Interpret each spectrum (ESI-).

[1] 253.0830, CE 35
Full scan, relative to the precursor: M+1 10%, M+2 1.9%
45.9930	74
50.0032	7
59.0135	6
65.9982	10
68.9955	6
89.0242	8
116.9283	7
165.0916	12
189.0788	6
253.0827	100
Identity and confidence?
Likely formula C11H14N2O5 ([M-H]-, ion C11H13N2O5-). Estimated probability 0.95. Elutes at 0.7 min.
Peak assignments: 253.0827 precursor; 165.0916 C10H13O2- loss of CN2O3; 89.0242 C3H5O3- loss of C8H8N2O2; 65.9982 C3NO- loss of C8H13NO4; 59.0135 C2H3O2- loss of C9H10N2O3; 50.0032 C3N-

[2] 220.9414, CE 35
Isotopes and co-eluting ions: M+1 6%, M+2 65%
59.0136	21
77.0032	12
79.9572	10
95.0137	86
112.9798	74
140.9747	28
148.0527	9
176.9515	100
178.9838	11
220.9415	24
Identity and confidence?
Likely formula C7H4Cl2O4 ([M-H]-, ion C7H3Cl2O4-). Likely class: Benzene and substituted derivatives. Estimated probability 0.99. Elutes at 0.8 min.
Structure candidates for C7H4Cl2O4 [M-H]-, most likely first: 0.20 3,5-dichloro-2,6-dihydroxybenzoic acid, O=C(O)c1c(O)c(Cl)cc(Cl)c1O; 0.07 3,5-dichloro-2,4-dihydroxybenzoic acid, O=C(O)c1cc(Cl)c(O)c(Cl)c1O; 0.04 3,4-dichloro-2,5-dihydroxybenzoic acid, O=C(O)c1cc(O)c(Cl)c(Cl)c1O; 0.69 something else
Peak assignments: 220.9415 precursor; 176.9515 C6H3Cl2O2- loss of CO2; 112.9798 C5H2ClO- loss of C2HClO3; 95.0137 C5H3O2- loss of C2Cl2O2

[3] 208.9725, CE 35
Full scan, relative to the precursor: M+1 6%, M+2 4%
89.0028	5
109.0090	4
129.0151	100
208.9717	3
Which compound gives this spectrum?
Likely formula C6H4F2O4S ([M-H]-, ion C6H3F2O4S-). Likely class: Organic sulfuric acids and derivatives. Estimated probability 0.99. Elutes at 0.8 min.
Structure candidates for C6H4F2O4S [M-H]-, most likely first: 0.11 (2,6-difluorophenyl) hydrogen sulfate, O=S(=O)(O)Oc1c(F)cccc1F; 0.07 (2,4-difluorophenyl) hydrogen sulfate, O=S(=O)(O)Oc1ccc(F)cc1F; 0.82 something else
Peak assignments: 208.9717 precursor; 129.0151 C6H3F2O- loss of SO3

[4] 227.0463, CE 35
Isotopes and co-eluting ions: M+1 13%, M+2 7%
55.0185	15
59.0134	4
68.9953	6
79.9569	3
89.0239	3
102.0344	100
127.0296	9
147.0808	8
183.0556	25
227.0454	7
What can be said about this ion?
Likely formula C12H8N2O3 ([M-H]-, ion C12H7N2O3-). Estimated probability 1.00. Elutes at 0.8 min.
Structure candidates for C12H8N2O3 [M-H]-, most likely first: 0.08 2-(4-cyanophenyl)-4-methyl-1,3-oxazole-5-carboxylic acid, Cc1nc(-c2ccc(C#N)cc2)oc1C(=O)O; 0.07 N#Cc1ccc(-c2nc(CC(=O)O)co2)cc1 (in silico); 0.06 2-(3-cyanophenyl)-4-methyl-1,3-oxazole-5-carboxylic acid, Cc1nc(-c2cccc(C#N)c2)oc1C(=O)O; 0.04 2-(3-cyanophenyl)-5-methyl-1,3-oxazole-4-carboxylic acid, Cc1oc(-c2cccc(C#N)c2)nc1C(=O)O; 0.75 something else
Peak assignments: 227.0454 precursor; 183.0556 C11H7N2O- loss of CO2; 102.0344 C7H4N- loss of C5H3NO3

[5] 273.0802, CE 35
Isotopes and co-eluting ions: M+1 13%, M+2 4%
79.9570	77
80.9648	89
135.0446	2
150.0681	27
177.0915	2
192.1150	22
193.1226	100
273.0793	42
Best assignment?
Composition C12H17O5S-; not identified further. Likely class: Organic sulfuric acids and derivatives. Estimated probability 1.00. Elutes at 0.8 min.
Peak assignments: 273.0793 precursor; 193.1226 C12H17O2- loss of SO3; 192.1150 C12H16O2-•; 150.0681 C9H10O2-•; 80.9648 HO3S- loss of C12H16O2

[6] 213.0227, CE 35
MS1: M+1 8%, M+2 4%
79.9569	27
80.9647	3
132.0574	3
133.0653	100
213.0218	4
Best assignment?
Likely formula C9H10O4S ([M-H]-, ion C9H9O4S-). Likely class: Organic sulfuric acids and derivatives. Estimated probability 1.00. Elutes at 0.8 min.
Structure candidates for C9H10O4S [M-H]-, most likely first: 0.13 (4-prop-1-enylphenyl) hydrogen sulfate, CC=Cc1ccc(OS(=O)(=O)O)cc1 (in silico); 0.87 something else
Peak assignments: 213.0218 precursor; 133.0653 C9H9O- loss of SO3

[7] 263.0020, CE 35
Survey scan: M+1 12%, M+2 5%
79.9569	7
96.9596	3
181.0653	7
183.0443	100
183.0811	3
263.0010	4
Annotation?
Likely formula C12H8O5S ([M-H]-, ion C12H7O5S-). Estimated probability 0.84. Elutes at 0.8 min.
Peak assignments: 263.0010 precursor; 183.0443 C12H7O2- loss of SO3

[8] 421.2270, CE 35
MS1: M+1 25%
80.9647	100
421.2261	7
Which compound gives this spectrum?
Likely formula C20H38O7S ([M-H]-, ion C20H37O7S-). Likely class: Fatty Acyls. Estimated probability 0.98. Elutes at 0.8 min.
Structure candidates for C20H38O7S [M-H]-, most likely first: 0.30 Docusate, CCCCC(CC)COC(=O)CC(C(=O)OCC(CC)CCCC)S(=O)(=O)O; 0.08 1,4-dioctoxy-1,4-dioxobutane-2-sulfonic acid, CCCCCCCCOC(=O)CC(C(=O)OCCCCCCCC)S(=O)(=O)O; 0.07 CC(COC(=O)CC(C(=O)OCC(C)CC(C)(C)C)S(=O)(=O)O)CC(C)(C)C; 0.04 1,4-di(octan-4-yloxy)-1,4-dioxobutane-2-sulfonic acid, CCCCC(CCC)OC(=O)CC(C(=O)OC(CCC)CCCC)S(=O)(=O)O; 0.04 2,3-bis(2-ethylhexyl)-2-sulfobutanedioic acid, CCCCC(CC)CC(C(=O)O)C(CC(CC)CCCC)(C(=O)O)S(=O)(=O)O; 0.47 something else
Peak assignments: 421.2261 precursor; 80.9647 HO3S-

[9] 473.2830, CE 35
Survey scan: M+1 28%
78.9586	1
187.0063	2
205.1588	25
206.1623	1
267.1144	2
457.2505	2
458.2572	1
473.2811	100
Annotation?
Likely formula C28H43O4P ([M-H]-, ion C28H42O4P-). Estimated probability 0.97. Elutes at 0.8 min.
Structure candidates for C28H43O4P [M-H]-, most likely first: 0.44 bis(2,4-ditert-butylphenyl) hydrogen phosphate, CC(C)(C)c1ccc(OP(=O)(O)Oc2ccc(C(C)(C)C)cc2C(C)(C)C)c(C(C)(C)C)c1; 0.11 bis(3,5-ditert-butyl-4-hydroxyphenyl)phosphinic acid, CC(C)(C)c1cc(P(=O)(O)c2cc(C(C)(C)C)c(O)c(C(C)(C)C)c2)cc(C(C)(C)C)c1O; 0.04 bis(3,5-ditert-butylphenyl) hydrogen phosphate, CC(C)(C)c1cc(OP(=O)(O)Oc2cc(C(C)(C)C)cc(C(C)(C)C)c2)cc(C(C)(C)C)c1; 0.41 something else
Peak assignments: 473.2811 precursor; 267.1144 C14H20O3P-; 205.1588 C14H21O-

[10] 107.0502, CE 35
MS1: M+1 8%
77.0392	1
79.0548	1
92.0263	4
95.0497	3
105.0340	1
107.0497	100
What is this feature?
Composition C7H7O-; not identified further. Likely class: Phenols. Possibly formed in the source. Estimated probability 1.00. Elutes at 0.8 min.
Peak assignments: 107.0497 precursor; 92.0263 C6H4O-•; 79.0548 C6H7- loss of CO; 77.0392 C6H5- loss of CH2O

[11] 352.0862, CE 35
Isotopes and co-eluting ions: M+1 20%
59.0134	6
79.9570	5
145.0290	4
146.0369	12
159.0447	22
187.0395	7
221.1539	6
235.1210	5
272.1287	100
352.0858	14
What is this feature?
Likely formula C16H19NO6S ([M-H]-, ion C16H18NO6S-). Estimated probability 0.93. Elutes at 0.8 min.
Peak assignments: 352.0858 precursor; 272.1287 C16H18NO3- loss of SO3; 187.0395 C11H7O3- loss of C5H11NO3S; 159.0447 C10H7O2- loss of C6H11NO4S; 146.0369 C9H6O2-•; 145.0290 C9H5O2-; 59.0134 C2H3O2-

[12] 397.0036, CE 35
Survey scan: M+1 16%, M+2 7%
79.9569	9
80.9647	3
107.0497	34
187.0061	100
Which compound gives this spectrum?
Composition C14H14NaO8S2-; not identified further. Another ion of the same compound would help confirm this. Estimated probability 0.97. Elutes at 0.9 min.
Peak assignments: 187.0061 C7H7O4S-; 107.0497 C7H7O-

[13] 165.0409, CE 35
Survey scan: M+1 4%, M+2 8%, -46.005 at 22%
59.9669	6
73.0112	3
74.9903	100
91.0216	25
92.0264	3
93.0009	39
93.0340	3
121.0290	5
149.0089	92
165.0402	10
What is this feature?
Not annotated. Elutes at 0.9 min.

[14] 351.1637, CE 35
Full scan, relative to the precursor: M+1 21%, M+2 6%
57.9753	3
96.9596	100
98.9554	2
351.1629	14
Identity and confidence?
Composition C19H27O4S-; not identified further. Another ion of the same compound would help confirm this. Estimated probability 0.97. Elutes at 0.9 min.
Peak assignments: 351.1629 precursor; 96.9596 HO4S-

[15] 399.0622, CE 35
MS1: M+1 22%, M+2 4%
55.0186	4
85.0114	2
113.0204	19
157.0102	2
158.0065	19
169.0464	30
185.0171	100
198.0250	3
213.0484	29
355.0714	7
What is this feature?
Likely formula C20H14F2N2O3S ([M-H]-, ion C20H13F2N2O3S-). Likely class: Benzene and substituted derivatives. Estimated probability 0.98. Elutes at 0.9 min.
Peak assignments: 355.0714 C19H13F2N2OS- loss of CO2; 169.0464 C9H7F2O-; 113.0204 C6H3F2-; 55.0186 C3H3O-

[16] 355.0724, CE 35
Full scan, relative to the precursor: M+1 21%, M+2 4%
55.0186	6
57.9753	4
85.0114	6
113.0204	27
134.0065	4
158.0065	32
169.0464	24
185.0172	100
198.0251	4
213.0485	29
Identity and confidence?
Composition C19H13F2N2OS-; not identified further. Estimated probability 1.00. Elutes at 0.9 min.
Peak assignments: 169.0464 C9H7F2O- loss of C10H6N2S; 113.0204 C6H3F2-; 85.0114 C4H5S-; 57.9753 CNS-; 55.0186 C3H3O-

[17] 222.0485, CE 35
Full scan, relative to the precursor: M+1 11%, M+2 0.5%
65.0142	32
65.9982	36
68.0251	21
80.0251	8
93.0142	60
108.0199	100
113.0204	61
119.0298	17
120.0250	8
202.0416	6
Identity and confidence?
Composition C10H6F2N3O-; not identified further. Estimated probability 1.00. Elutes at 0.9 min.
Peak assignments: 202.0416 C10H5FN3O- loss of HF; 120.0250 C7H3FN- loss of C3H3FN2O; 119.0298 C8H4F- loss of C2H2FN3O; 113.0204 C6H3F2- loss of C4H3N3O; 108.0199 C4H2N3O- loss of C6H4F2; 80.0251 C3H2N3- loss of C7H4F2O; 65.9982 C3NO- loss of C7H6F2N2; 65.0142 C3HN2- loss of C7H5F2NO

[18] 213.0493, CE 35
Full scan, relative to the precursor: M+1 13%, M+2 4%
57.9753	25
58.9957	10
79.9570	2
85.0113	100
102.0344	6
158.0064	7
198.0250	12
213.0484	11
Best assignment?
Composition C12H9N2S-; not identified further. Estimated probability 0.99. Elutes at 1.0 min.
Peak assignments: 213.0484 precursor; 198.0250 C11H6N2S-•; 102.0344 C7H4N- loss of C5H5NS; 85.0113 C4H5S- loss of C8H4N2; 58.9957 C2H3S- loss of C10H6N2; 57.9753 CNS- loss of C11H9N

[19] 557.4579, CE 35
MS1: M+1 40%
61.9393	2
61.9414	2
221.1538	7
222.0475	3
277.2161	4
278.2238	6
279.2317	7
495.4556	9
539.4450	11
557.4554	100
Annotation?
Composition C36H61O4-; not identified further. Likely class: Fatty Acyls. Estimated probability 1.00. Elutes at 1.0 min.
Peak assignments: 557.4554 precursor; 539.4450 C36H59O3- loss of H2O; 495.4556 C35H59O- loss of CH2O3; 279.2317 C18H31O2-; 278.2238 C18H30O2-•; 277.2161 C18H29O2-; 221.1538 C14H21O2-

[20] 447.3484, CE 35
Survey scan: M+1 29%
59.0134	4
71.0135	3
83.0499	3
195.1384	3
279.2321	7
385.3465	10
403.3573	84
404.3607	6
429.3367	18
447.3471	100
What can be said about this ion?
Composition C28H47O4-; not identified further. Likely class: Fatty Acyls. Estimated probability 1.00. Elutes at 1.0 min.
Peak assignments: 447.3471 precursor; 403.3573 C27H47O2- loss of CO2; 385.3465 C27H45O- loss of CH2O3; 279.2321 C18H31O2- loss of C10H16O2; 59.0134 C2H3O2-

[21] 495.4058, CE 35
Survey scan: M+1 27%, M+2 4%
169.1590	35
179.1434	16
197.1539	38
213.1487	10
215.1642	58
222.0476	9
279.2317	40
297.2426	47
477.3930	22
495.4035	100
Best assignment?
Composition C30H55O5-; not identified further. Estimated probability 1.00. Elutes at 1.0 min.
Peak assignments: 495.4035 precursor; 477.3930 C30H53O4- loss of H2O; 297.2426 C18H33O3- loss of C12H22O2; 279.2317 C18H31O2-; 215.1642 C12H23O3-; 213.1487 C12H21O3-; 197.1539 C12H21O2-; 179.1434 C12H19O-; 169.1590 C11H21O-

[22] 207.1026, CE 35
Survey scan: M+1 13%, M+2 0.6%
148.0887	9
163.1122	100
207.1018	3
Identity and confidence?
Likely formula C12H16O3 ([M-H]-, ion C12H15O3-). Estimated probability 0.99. Elutes at 1.0 min.
Peak assignments: 207.1018 precursor; 163.1122 C11H15O- loss of CO2

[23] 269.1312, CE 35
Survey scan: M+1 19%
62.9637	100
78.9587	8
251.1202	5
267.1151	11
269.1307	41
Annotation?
Likely formula C14H23O3P ([M-H]-, ion C14H22O3P-). Likely class: Benzene and substituted derivatives. Estimated probability 0.92. Elutes at 1.0 min.
Structure candidates for C14H23O3P [M-H]-, most likely first: 0.06 (2,4-ditert-butylphenyl) dihydrogen phosphite, CC(C)(C)c1ccc(OP(O)O)c(C(C)(C)C)c1; 0.05 8-phenyloctyl dihydrogen phosphite, OP(O)OCCCCCCCCc1ccccc1; 0.89 something else
Peak assignments: 269.1307 precursor; 78.9587 O3P- loss of C14H22

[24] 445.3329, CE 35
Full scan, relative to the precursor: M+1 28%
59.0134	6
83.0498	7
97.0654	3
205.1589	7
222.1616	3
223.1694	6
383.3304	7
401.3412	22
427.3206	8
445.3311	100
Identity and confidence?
Likely formula C28H46O4 ([M-H]-, ion C28H45O4-). Estimated probability 0.89. Elutes at 1.0 min.
Peak assignments: 445.3311 precursor; 427.3206 C28H43O3- loss of H2O; 401.3412 C27H45O2- loss of CO2; 383.3304 C27H43O- loss of CH2O3; 223.1694 C14H23O2-; 222.1616 C14H22O2-•; 205.1589 C14H21O-; 97.0654 C6H9O-; 83.0498 C5H7O-; 59.0134 C2H3O2-

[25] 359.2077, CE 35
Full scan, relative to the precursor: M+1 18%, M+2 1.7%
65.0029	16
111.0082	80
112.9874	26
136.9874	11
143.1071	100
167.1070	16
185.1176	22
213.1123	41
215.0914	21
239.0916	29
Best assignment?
Likely formula C18H32O7 ([M-H]-, ion C18H31O7-). Likely class: Carboxylic acids and derivatives. Estimated probability 1.00. Elutes at 1.0 min.
Structure candidates for C18H32O7 [M-H]-, most likely first: 0.57 CCCCCCOC(=O)CC(O)(CC(=O)OCCCCCC)C(=O)O; 0.06 5-hexoxy-3-hexoxycarbonyl-3-hydroxy-5-oxopentanoic acid, CCCCCCOC(=O)CC(O)(CC(=O)O)C(=O)OCCCCCC; 0.37 something else
Peak assignments: 215.0914 C10H15O5- loss of C8H16O2; 213.1123 C11H17O4- loss of C7H14O3; 185.1176 C10H17O3- loss of C8H14O4; 167.1070 C10H15O2- loss of C8H16O5; 143.1071 C8H15O2-; 112.9874 C4HO4-; 111.0082 C5H3O3-; 65.0029 C4HO-

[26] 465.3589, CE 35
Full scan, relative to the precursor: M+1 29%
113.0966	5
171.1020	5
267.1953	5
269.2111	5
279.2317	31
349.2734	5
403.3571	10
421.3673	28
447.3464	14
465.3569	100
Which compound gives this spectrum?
Likely formula C28H50O5 ([M-H]-, ion C28H49O5-). Estimated probability 0.94. Elutes at 1.0 min.
Peak assignments: 465.3569 precursor; 447.3464 C28H47O4- loss of H2O; 421.3673 C27H49O3- loss of CO2; 403.3571 C27H47O2- loss of CH2O3; 349.2734 C22H37O3- loss of C6H12O2; 279.2317 C18H31O2- loss of C10H18O3; 269.2111 C16H29O3- loss of C12H20O2; 267.1953 C16H27O3- loss of C12H22O2; 171.1020 C9H15O3-; 113.0966 C7H13O-

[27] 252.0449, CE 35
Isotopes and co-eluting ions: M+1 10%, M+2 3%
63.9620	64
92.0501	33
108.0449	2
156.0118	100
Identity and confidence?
Likely formula C10H11N3O3S ([M-H]-, ion C10H10N3O3S-). Likely class: Benzene and substituted derivatives. Estimated probability 1.00. Elutes at 1.1 min.
Peak assignments: 156.0118 C6H6NO2S- loss of C4H4N2O; 92.0501 C6H6N- loss of C4H4N2O3S

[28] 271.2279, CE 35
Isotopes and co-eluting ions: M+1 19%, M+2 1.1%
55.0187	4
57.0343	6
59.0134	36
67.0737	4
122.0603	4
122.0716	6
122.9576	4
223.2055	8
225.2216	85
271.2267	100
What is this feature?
Composition C16H31O3-; not identified further. Likely class: Fatty Acyls. Estimated probability 1.00. Elutes at 1.1 min.
Peak assignments: 271.2267 precursor; 225.2216 C15H29O- loss of CH2O2; 223.2055 C15H27O- loss of CH4O2; 59.0134 C2H3O2-; 57.0343 C3H5O-; 55.0187 C3H3O-

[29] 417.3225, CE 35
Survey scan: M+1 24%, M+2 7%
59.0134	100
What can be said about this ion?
Composition C23H45O6-; not identified further. Estimated probability 0.94. Elutes at 1.1 min.
Peak assignments: 59.0134 C2H3O2-

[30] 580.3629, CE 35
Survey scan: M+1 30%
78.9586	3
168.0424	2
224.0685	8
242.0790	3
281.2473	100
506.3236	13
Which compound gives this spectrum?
Likely formula C26H52NO7P ([M+CH3COO]-, ion C28H55NO9P-). Likely class: Glycerophospholipids. Estimated probability 0.96. Elutes at 1.2 min.
Peak assignments: 506.3236 C25H49NO7P- loss of C3H6O2; 281.2473 C18H33O2-; 224.0685 C7H15NO5P-

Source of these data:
Sample origin: Homo sapiens
Instrument: Thermo Orbitrap Fusion Lumos Tribrid
Study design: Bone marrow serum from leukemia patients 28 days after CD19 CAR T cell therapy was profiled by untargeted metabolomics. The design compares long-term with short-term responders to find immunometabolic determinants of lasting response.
Run details: clinical group: leukemia, long-term responder to CD19 CAR T therapy; time: day 28 after CAR T infusion; treatment: CD19 CAR T cell therapy; material: bone marrow serum; method: HILIC negative
Project: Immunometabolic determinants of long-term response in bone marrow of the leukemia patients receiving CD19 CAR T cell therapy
